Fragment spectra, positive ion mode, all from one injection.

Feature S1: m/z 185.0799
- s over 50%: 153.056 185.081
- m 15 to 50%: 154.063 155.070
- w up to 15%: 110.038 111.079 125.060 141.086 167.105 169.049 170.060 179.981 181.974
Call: Composition C9H13O4+; not identified further. RT = 131 s.
Fragment ions: 111.079: C7H11O+ loss of C2H2O3; 125.060: C7H9O2+ loss of C2H4O2; 153.056: C8H9O3+ loss of CH4O; 155.070: C8H11O3+ loss of CH2O; 169.049: C8H9O4+ loss of CH4; 185.081: C9H13O4+ (precursor)

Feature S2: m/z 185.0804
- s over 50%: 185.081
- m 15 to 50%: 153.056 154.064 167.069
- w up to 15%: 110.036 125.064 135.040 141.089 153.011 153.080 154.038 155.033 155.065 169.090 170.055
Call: C9H13O4+; most likely C9H12O4 as [M+H]+. No structure assigned. RT = 132 s.
Fragment ions: 153.056: C8H9O3+ loss of CH4O; 155.033: C7H7O4+ loss of C2H6; 167.069: C9H11O3+ loss of H2O; 185.081: C9H13O4+ (precursor)
Possible structures for C9H12O4 [M+H]+ (probability): 3,4,5-Trimethoxyphenol, COc1cc(O)cc(OC)c1OC (0.34); 2,3,5-trimethoxyphenol, COc1cc(O)c(OC)c(OC)c1 (0.09); 2-(dimethoxymethyl)-6-methylidenepyran-4-ol, C=C1C=C(O)C=C(C(OC)OC)O1 (0.05); 2,4,5-trimethoxyphenol, COc1cc(OC)c(OC)cc1O (0.04); other (0.48)

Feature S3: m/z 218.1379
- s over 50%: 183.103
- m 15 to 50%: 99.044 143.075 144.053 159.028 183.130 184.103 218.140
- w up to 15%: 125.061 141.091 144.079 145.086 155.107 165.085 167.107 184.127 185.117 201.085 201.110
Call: C10H20NO4+; most likely C10H16O4 as [M+NH4]+. No structure assigned. RT = 116 s.
Fragment ions: 99.044: C5H7O2+ loss of C5H13NO2; 125.061: C7H9O2+ loss of C3H11NO2; 141.091: C8H13O2+ loss of C2H7NO2; 145.086: C7H13O3+ loss of C3H7NO; 155.107: C9H15O2+ loss of CH5NO2; 183.103: C10H15O3+ loss of H2O + NH3; 201.110: C10H17O4+ loss of NH3; 218.140: C10H20NO4+ (precursor)
Possible structures for C10H16O4 [M+NH4]+ (probability): 6,9-dioxo-decanoic acid, CC(=O)CCC(=O)CCCCC(=O)O (0.06); 2-[1-(carboxymethyl)cyclohexyl]acetic acid, O=C(O)CC1(CC(=O)O)CCCCC1 (0.04); CC12CCC3(C)C(C)(OOC3(C)O1)O2 (0.04); other (0.86)

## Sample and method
Species: Homo sapiens
Instrument: maXis
Material: skin swab, armpit
Time: Week 12
Method: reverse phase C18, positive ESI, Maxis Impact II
Clinical group: healthy
Dataset: Lululemon clothes study
MassIVE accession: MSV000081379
